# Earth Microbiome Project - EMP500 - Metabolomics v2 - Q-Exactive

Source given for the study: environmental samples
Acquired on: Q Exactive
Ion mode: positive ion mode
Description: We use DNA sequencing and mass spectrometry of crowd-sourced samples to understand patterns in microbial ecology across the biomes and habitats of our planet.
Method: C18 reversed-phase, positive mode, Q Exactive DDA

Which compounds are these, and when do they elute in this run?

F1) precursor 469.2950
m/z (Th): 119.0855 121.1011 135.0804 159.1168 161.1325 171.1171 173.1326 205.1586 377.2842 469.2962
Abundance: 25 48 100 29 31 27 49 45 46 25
ion: [C9H11+] - [C9H11O+] [C12H15+] [C12H17+] [C13H15+] [C13H17+] [C14H21O+] [C27H37O+ loss of C2H4O4] [precursor]
Interpretation: Ion formula C29H41O5+; adduct and structure open. (p = 0.92). Observed at 5.2 min.

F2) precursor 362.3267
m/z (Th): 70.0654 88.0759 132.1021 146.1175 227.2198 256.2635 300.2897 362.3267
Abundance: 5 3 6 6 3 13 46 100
ion: [C4H8N+] [C4H10NO+] [C6H14NO2+] [C7H16NO2+] - [C16H34NO+ loss of C4H10O3] [C18H38NO2+ loss of C2H6O2] [precursor]
Interpretation: Ion formula C20H44NO4+; adduct and structure open. Likely class: Organonitrogen compounds. (p = 0.93). Observed at 5.2 min.

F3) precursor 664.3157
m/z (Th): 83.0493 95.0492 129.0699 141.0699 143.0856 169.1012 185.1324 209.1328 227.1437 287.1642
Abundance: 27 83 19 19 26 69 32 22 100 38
ion: [C5H7O+] [C6H7O+] [C10H9+] [C11H9+] [C11H11+] [C13H13+] [C14H17+] [C16H17+] [C16H19O+] [C18H23O3+]
Interpretation: Ion C30H50NO15+, likely [M+NH4]+ of C30H46O15; structure open. (p = 0.92). Observed at 5.0 min.

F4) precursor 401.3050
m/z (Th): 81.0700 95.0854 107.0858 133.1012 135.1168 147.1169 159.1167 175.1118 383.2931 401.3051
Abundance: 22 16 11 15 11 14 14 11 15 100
ion: [C6H9+] [C7H11+] [C8H11+] [C10H13+] [C10H15+] [C11H15+] [C12H15+] - - [precursor]
Interpretation: Level 3: related to the [M+H-H2O]+ ion of Deoxycholic acid, CC(CCC(=O)O)C1CCC2C3CCC4CC(O)CCC4(C)C3CC(O)C12C, with +C2H2 (+26.0157 Da). Ion formula C26H41O3+. The link is tentative. Observed at 6.4 min.

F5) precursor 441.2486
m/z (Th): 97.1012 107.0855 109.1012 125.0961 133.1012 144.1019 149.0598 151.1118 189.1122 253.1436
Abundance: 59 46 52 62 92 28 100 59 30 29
ion: [C7H13+] [C8H11+] [C8H13+] [C8H13O+] [C10H13+] - [C9H9O2+] [C10H15O+] [C9H17O4+] [C14H21O4+ loss of C9H16O4]
Interpretation: Ion formula probably C23H37O8+. Possibly formed in the source. (p = 0.60). Observed at 5.1 min.

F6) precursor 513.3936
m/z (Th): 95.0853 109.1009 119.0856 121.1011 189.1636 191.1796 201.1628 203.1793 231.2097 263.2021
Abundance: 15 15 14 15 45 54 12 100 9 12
ion: [C7H11+] [C8H13+] [C9H11+] - [C14H21+] [C14H23+] [C15H21+] [C15H23+] [C17H27+] -
Interpretation: Ion formula C33H53O4+; adduct and structure open. Likely class: Prenol lipids. (p = 1.00). Observed at 8.7 min.

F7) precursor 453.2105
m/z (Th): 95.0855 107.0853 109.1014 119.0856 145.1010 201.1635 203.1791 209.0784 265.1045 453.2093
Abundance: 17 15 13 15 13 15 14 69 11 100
ion: [C7H11+] [C8H11+] [C8H13+] [C9H11+] [C11H13+] [C15H21+] [C15H23+] [C9H14NaO4+] [C12H18NaO5+ loss of C9H16O4] [precursor]
Interpretation: Ion C21H34NaO9+, likely [M+Na]+ of C21H34O9; structure open. (p = 0.93). Observed at 4.3 min.

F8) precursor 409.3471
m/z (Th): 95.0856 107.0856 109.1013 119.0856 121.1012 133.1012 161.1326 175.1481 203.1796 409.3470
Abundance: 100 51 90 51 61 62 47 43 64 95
ion: [C7H11+] [C8H11+] [C8H13+] [C9H11+] - [C10H13+] [C12H17+] [C13H19+] [C15H23+] [precursor]
Interpretation: Level 3: related to the [M+H-H2O]+ ion of Beta-Boswellic acid, CC1CCC2(C)CCC3(C)C(=CCC4C5(C)CCC(O)C(C)(C(=O)O)C5CCC43C)C2C1C, with -CH2O (-30.0106 Da). Ion formula C29H45O+. Observed at 8.3 min.

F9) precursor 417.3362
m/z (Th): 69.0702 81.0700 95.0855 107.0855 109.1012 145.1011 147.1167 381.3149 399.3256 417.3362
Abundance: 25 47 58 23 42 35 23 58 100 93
ion: [C5H9+] [C6H9+] [C7H11+] [C8H11+] [C8H13+] [C11H13+] [C11H15+] [C27H41O+ loss of 2 H2O] [C27H43O2+ loss of H2O] [precursor]
Interpretation: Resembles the [M+H-H2O]+ spectrum of cholestan-6-oxo-3,5-diol (LMST01010126) (CC(C)CCCC(C)C1CCC2C3CC(=O)C4(O)CC(O)CCC4(C)C3CCC12C, m/z 401.3414); the precursor differs by +O. That gives C27H45O3+. Most simply an extra oxygen (hydroxylated or oxidized form), position undetermined. Treat the relationship as a lead only. Observed at 5.5 min.

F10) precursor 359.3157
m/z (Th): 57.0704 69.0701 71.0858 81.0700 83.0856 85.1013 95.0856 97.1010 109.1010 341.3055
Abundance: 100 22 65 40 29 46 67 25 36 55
ion: [C4H9+] [C5H9+] [C5H11+] [C6H9+] [C6H11+] [C6H13+] [C7H11+] [C7H13+] [C8H13+] [C21H41O3+ loss of H2O]
Interpretation: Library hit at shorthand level: MG 18:0 | C21H42O4 | [M+H]+. Belongs to monoacylglycerol. Observed at 8.5 min.

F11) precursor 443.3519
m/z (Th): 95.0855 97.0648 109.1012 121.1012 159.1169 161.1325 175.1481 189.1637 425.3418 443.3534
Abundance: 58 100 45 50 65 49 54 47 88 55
ion: [C7H11+] [C6H9O+] [C8H13+] - [C12H15+] [C12H17+] [C13H19+] [C14H21+] [C29H45O2+ loss of H2O] [precursor]
Interpretation: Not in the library, but it fragments like 22-Hydoxy-2-hopen-1-one (CC(C)(O)C1CCC2(C)C1CCC1(C)C2CCC2C3(C)C(=O)C=CC(C)(C)C3CCC21C) offset by +1.9793 = +O -CH2. So [M+H]+ of C29H46O3. The scaffold is a hypothesis. Observed at 6.4 min.

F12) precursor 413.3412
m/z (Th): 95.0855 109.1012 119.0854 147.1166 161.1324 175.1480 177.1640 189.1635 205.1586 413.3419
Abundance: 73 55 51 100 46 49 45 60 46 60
ion: [C7H11+] [C8H13+] [C9H11+] [C11H15+] [C12H17+] [C13H19+] - [C14H21+] [C14H21O+] [precursor]
Interpretation: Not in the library, but it fragments like a known compound (CC(=CCCC(C)C1CCC2(C)C3=CCC4C(C)(C)C(=O)CCC4(C)C3CCC12C)C(=O)O) offset by -42.0106 = -C2H2O. Formula C28H44O2, [M+H]+. The link is tentative. Observed at 5.6 min.

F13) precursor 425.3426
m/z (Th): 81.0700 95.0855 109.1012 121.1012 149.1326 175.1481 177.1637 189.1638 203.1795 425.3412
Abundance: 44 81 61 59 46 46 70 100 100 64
ion: [C6H9+] [C7H11+] [C8H13+] - [C11H17+] [C13H19+] [C13H21+] [C14H21+] [C15H23+] [precursor]
Interpretation: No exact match. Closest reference: Ursolic acid, CC1CCC2(C(=O)O)CCC3(C)C(=CCC4C5(C)CCC(O)C(C)(C)C5CCC43C)C2C1C ([M+H-H2O]+ 439.3571), shifted by -14.0157 (-CH2). Ion formula C29H45O2+. The formula is firmer than the structure. Observed at 7.2 min.

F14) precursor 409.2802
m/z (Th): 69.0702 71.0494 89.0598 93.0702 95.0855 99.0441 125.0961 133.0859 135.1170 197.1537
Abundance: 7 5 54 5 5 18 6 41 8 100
ion: [C5H9+] [C4H7O+] [C4H9O2+] [C7H9+] [C7H11+] [C5H7O2+] [C8H13O+] [C6H13O3+] [C10H15+] [C12H21O2+]
Interpretation: Ion C20H41O8+, likely [M+H]+ of C20H40O8; structure open. Likely class: Fatty Acyls. (p = 0.93). Observed at 4.7 min.

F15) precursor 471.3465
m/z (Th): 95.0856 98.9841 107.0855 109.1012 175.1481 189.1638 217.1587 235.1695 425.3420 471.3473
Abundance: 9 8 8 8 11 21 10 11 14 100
ion: [C7H11+] - [C8H11+] [C8H13+] [C13H19+] [C14H21+] [C15H21O+] [C15H23O2+] [C29H45O2+ loss of CH2O2] [precursor]
Interpretation: [M+H]+ of C30H46O4. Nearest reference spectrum enoxolone, CC1(C(=O)O)CCC2(C)CCC3(C)C(=CC(=O)C4C5(C)CCC(O)C(C)(C)C5CCC43C)C2C1; the fit is partial, so an isomer is as likely. Could also be CC1(C(=O)O)CCC2(C)CCC3(C)C(=C2C1)CC(=O)C1C2(C)CCC(O)C(C)(C)C2CCC13C. Belongs to Lipids and lipid-like molecules / Prenol lipids. Observed at 6.5 min.

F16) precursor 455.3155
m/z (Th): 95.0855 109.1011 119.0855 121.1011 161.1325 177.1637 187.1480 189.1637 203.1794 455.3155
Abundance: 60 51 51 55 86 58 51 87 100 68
ion: [C7H11+] [C8H13+] [C9H11+] - [C12H17+] [C13H21+] [C14H19+] [C14H21+] [C15H23+] [precursor]
Interpretation: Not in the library, but it fragments like Platanic acid (CC(=O)C1CCC2(C(=O)O)CCC3(C)C(CCC4C5(C)CCC(O)C(C)(C)C5CCC43C)C12) offset by -4.0313 = -H4. Formula C29H42O4, [M+H]+. Probably four fewer hydrogens (two more double bonds or rings); the site is not known. The link is tentative. Observed at 5.3 min.

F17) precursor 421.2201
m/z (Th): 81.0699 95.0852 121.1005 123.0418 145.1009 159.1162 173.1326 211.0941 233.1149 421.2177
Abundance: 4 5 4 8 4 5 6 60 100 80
ion: [C6H9+] [C7H11+] - [C5H8NaO2+] [C11H13+] [C12H15+] [C13H17+] [C9H16NaO4+] [C12H18NaO3+ loss of C9H16O4] [precursor]
Interpretation: Ion C21H34NaO7+, likely [M+Na]+ of C21H34O7; structure open. (p = 0.94). Observed at 4.9 min.

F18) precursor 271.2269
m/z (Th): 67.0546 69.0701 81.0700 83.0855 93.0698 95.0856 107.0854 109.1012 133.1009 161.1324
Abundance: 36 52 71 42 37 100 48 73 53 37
ion: [C5H7+] [C5H9+] [C6H9+ loss of C10H22O3] [C6H11+ loss of C10H20O3] [C7H9+ loss of C9H22O3] [C7H11+ loss of C9H20O3] [C8H11+ loss of C8H20O3] [C8H13+ loss of C8H18O3] [C10H13+ loss of C6H18O3] -
Interpretation: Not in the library, but it fragments like FA 18:2;O offset by -26.0157 = -C2H2. That gives C16H30O3 ([M+H]+). The scaffold is a hypothesis. Observed at 6.3 min.

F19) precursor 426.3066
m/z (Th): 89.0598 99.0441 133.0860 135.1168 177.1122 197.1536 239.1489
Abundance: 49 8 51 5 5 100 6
ion: [C4H9O2+] [C5H7O2+] [C6H13O3+] [C10H15+] [C8H17O4+] [C12H21O2+] [C10H23O6+ loss of C10H21NO2]
Interpretation: Ion C20H44NO8+, likely [M+NH4]+ of C20H40O8; structure open. Likely class: Fatty Acyls. (p = 0.97). Observed at 4.7 min.

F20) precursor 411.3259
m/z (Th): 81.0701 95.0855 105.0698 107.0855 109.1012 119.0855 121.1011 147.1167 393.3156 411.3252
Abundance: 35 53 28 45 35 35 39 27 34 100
ion: [C6H9+] [C7H11+] [C8H9+] [C8H11+] [C8H13+] [C9H11+] - [C11H15+] [C28H41O+ loss of H2O] [precursor]
Interpretation: Level 3: related to the [M+H-H2O]+ ion of 24-oxocholesterol (LMST01010133), CC(C)C(=O)CCC(C)C1CCC2C3CC=C4CC(O)CCC4(C)C3CCC12C, with +CO (+27.9949 Da). Ion formula C28H43O2+. The link is tentative. Observed at 6.1 min.

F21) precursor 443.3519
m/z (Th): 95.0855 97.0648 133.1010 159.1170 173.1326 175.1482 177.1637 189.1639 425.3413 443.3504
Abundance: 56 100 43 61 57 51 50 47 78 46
ion: [C7H11+] - [C10H13+] [C12H15+] [C13H17+] [C13H19+] [C13H21+] [C14H21+] [C29H45O2+ loss of H2O] [precursor]
Interpretation: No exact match. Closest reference: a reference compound, C=C(C)C1CCC2(C(=O)O)CCC3(C)C(CCC4C5(C)CCC(=O)C(C)(C)C5C(O)CC43C)C12 ([M+H]+ 471.3469), shifted by -27.9949 (-CO). Likely C29H46O3, observed as [M+H]+. The scaffold is a hypothesis. Observed at 6.8 min.

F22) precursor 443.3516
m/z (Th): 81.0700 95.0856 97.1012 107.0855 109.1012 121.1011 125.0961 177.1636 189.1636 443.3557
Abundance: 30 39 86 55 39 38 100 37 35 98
ion: [C6H9+] [C7H11+] [C7H13+] [C8H11+] [C8H13+] - [C8H13O+] [C13H21+] [C14H21+] [precursor]
Interpretation: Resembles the [M+H-2H2O]+ spectrum of Obeticholic acid (CCC1C(O)C2C3CCC(C(C)CCC(=O)O)C3(C)CCC2C2(C)CCC(O)CC12, m/z 385.3101); the precursor differs by +C3H6O. Ion formula C29H47O3+. The formula is firmer than the structure. Observed at 5.5 min.

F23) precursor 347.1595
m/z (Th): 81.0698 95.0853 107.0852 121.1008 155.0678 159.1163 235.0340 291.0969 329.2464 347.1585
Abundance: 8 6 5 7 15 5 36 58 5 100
ion: [C6H9+] [C7H11+] [C8H11+] - [C6H12NaO3+ loss of C8H17O3P] [C12H15+ loss of C2H14NaO6P] [C6H13NaO6P+ loss of C8H16] [C10H21NaO6P+ loss of C4H8] - [precursor]
Interpretation: Ion C14H29NaO6P+, likely [M+Na]+ of C14H29O6P; structure open. (p = 0.91). Observed at 6.3 min.
Structure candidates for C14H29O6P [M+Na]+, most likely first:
  0.17 CCCCOC(=O)COP(=O)(OCCCC)OCCCC (in silico)
  0.83 something else

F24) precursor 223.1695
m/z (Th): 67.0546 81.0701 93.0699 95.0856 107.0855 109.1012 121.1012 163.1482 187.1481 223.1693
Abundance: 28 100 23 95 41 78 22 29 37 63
ion: [C5H7+ loss of C9H16O2] [C6H9+ loss of C8H14O2] [C7H9+ loss of C7H14O2] [C7H11+ loss of C7H12O2] [C8H11+ loss of C6H12O2] [C8H13+ loss of C6H10O2] - [C12H19+ loss of C2H4O2] [C14H19+ loss of 2 H2O] [precursor]
Interpretation: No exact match. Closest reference: 5-hydroxyculmorin, CC1(C)C(O)CCC2(C)C3C(O)CC2(C)C(O)C31 ([M+H-H2O]+ 237.1849), shifted by -14.0157 (-CH2). That gives C14H23O2+. The scaffold is a hypothesis. Observed at 5.1 min.

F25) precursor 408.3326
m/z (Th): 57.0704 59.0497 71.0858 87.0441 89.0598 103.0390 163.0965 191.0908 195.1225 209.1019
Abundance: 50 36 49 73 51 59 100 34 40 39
ion: [C4H9+] [C3H7O+] [C5H11+] [C4H7O2+] - [C4H7O3+] [C7H15O4+] [C8H15O5+] [C8H19O5+] [C8H17O6+ loss of C13H29N]
Interpretation: Ion C21H46NO6+, likely [M+NH4]+ of C21H42O6; structure open. Likely class: Carboxylic acids and derivatives. (p = 0.97). Observed at 7.4 min.
Structure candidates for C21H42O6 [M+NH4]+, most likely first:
  0.30 2-[2-[2-(2-tridecoxyethoxy)ethoxy]ethoxy]acetic acid, CCCCCCCCCCCCCOCCOCCOCCOCC(=O)O
  0.70 something else

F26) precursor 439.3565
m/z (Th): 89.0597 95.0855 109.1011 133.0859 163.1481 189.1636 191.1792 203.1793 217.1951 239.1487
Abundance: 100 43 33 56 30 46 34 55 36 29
ion: - [C7H11+] [C8H13+] - [C12H19+] [C14H21+] [C14H23+] [C15H23+] [C16H25+] -
Interpretation: Ion formula C30H47O2+; adduct and structure open. Likely class: Prenol lipids. (p = 1.00). Observed at 7.5 min.

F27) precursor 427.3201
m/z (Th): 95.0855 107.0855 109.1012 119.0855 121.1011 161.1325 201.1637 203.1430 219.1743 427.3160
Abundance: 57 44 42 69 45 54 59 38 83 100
ion: [C7H11+] [C8H11+] [C8H13+] [C9H11+] - [C12H17+] [C15H21+] [C14H19O+] [C15H23O+] [precursor]
Interpretation: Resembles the [M+H-2H2O]+ spectrum of Obeticholic acid (CCC1C(O)C2C3CCC(C(C)CCC(=O)O)C3(C)CCC2C2(C)CCC(O)CC12, m/z 385.3101); the precursor differs by +C2H2O. That gives C28H43O3+. The scaffold is a hypothesis. Observed at 5.9 min.

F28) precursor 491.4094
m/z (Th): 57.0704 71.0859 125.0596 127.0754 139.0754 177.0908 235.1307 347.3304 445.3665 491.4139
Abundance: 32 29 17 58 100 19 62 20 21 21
ion: [C4H9+] [C5H11+] [C7H9O2+] [C7H11O2+] [C8H11O2+] [C11H13O2+] - [C24H43O+ loss of C7H12O3] [C29H49O3+ loss of C2H6O] [precursor]
Interpretation: Ion formula C31H55O4+; adduct and structure open. (p = 0.96). Observed at 9.2 min.

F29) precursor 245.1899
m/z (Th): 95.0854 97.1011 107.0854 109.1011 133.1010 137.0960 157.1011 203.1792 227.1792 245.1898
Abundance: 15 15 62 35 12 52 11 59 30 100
ion: [C7H11+ loss of C10H14O] [C7H13+ loss of C10H12O] [C8H11+ loss of C9H14O] [C8H13+ loss of C9H12O] [C10H13+ loss of C7H12O] [C9H13O+ loss of C8H12] [C12H13+ loss of C5H12O] [C15H23+ loss of C2H2O] [C17H23+ loss of H2O] [precursor]
Interpretation: Ion formula C17H25O+; adduct and structure open. (p = 1.00). Observed at 7.8 min.

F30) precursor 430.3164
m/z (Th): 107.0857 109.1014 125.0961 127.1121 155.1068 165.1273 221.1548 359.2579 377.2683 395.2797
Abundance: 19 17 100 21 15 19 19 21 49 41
ion: [C8H11+] [C8H13+] [C8H13O+] [C8H15O+] [C9H15O2+] [C11H17O+] - [C23H35O3+ loss of H9NO3] [C23H37O4+ loss of 2 H2O + NH3] [C23H39O5+ loss of H2O + NH3]
Interpretation: Ion C23H44NO6+, likely [M+NH4]+ of C23H40O6; structure open. (p = 0.90). Observed at 4.9 min.

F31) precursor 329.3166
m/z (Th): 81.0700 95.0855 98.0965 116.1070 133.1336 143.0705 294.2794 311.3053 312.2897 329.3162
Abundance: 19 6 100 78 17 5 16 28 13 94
ion: [C6H9+] [C7H11+] [C6H12N+] [C6H14NO+] [C6H17N2O+ loss of C13H24O] - [C19H36NO+ loss of H2O + NH3] [C19H39N2O+ loss of H2O] [C19H38NO2+ loss of NH3] [precursor]
Interpretation: Ion C19H41N2O2+, likely [M+H]+ of C19H40N2O2; structure open. (p = 0.70). Observed at 5.1 min.

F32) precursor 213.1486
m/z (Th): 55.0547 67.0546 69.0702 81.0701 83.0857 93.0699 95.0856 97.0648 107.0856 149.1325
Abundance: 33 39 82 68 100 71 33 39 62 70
ion: [C4H7+ loss of C8H14O3] [C5H7+ loss of C7H14O3] [C5H9+ loss of C7H12O3] [C6H9+ loss of C6H12O3] [C6H11+ loss of C6H10O3] [C7H9+ loss of C5H12O3] [C7H11+ loss of C5H10O3] [C6H9O+ loss of C6H12O2] [C8H11+ loss of C4H10O3] [C11H17+ loss of CH2O2 + H2O]
Interpretation: C12H22O4, seen as [M+H-H2O]+. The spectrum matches Dodecanedioic acid, O=C(O)CCCCCCCCCCC(=O)O (MSI level 2). The spectrum does not place double bonds or branches. Compound class: Fatty Acyls. Observed at 4.6 min.

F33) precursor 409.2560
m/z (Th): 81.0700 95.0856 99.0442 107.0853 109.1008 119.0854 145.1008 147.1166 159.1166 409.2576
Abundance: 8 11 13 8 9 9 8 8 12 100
ion: [C6H9+] [C7H11+] [C5H7O2+] [C8H11+] [C8H13+] [C9H11+] [C11H13+] [C11H15+] [C12H15+] [precursor]
Interpretation: Ion formula C21H38NaO6+; adduct and structure open. This ion alone may not settle the call. (p = 0.94). Observed at 5.3 min.

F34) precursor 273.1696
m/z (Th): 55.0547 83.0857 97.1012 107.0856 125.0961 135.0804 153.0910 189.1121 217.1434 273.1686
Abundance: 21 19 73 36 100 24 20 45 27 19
ion: [C4H7+] [C6H11+ loss of C8H14O5] [C7H13+ loss of C7H12O5] [C8H11+ loss of C6H14O5] [C8H13O+ loss of C6H12O4] [C9H11O+ loss of C5H14O4] [C9H13O2+ loss of C5H12O3] [C9H17O4+ loss of C5H8O] [C11H21O4+ loss of C3H4O] [precursor]
Interpretation: Ion C14H25O5+, likely [M+H]+ of C14H24O5; structure open. (p = 0.82). Observed at 4.2 min.

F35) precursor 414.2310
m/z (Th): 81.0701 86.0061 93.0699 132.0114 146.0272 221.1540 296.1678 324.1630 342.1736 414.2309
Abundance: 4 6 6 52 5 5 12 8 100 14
ion: [C6H9+] [C3H4NS+] [C7H9+] [C4H6NO2S+] [C5H8NO2S+] [C14H21O2+ loss of C7H15NO3S] [C16H26NO2S+ loss of C5H10O3] [C17H26NO3S+ loss of C4H10O2] [C17H28NO4S+ loss of C4H8O] [precursor]
Interpretation: Ion C21H36NO5S+, likely [M+H]+ of C21H35NO5S; structure open. (p = 0.70). Observed at 4.3 min.
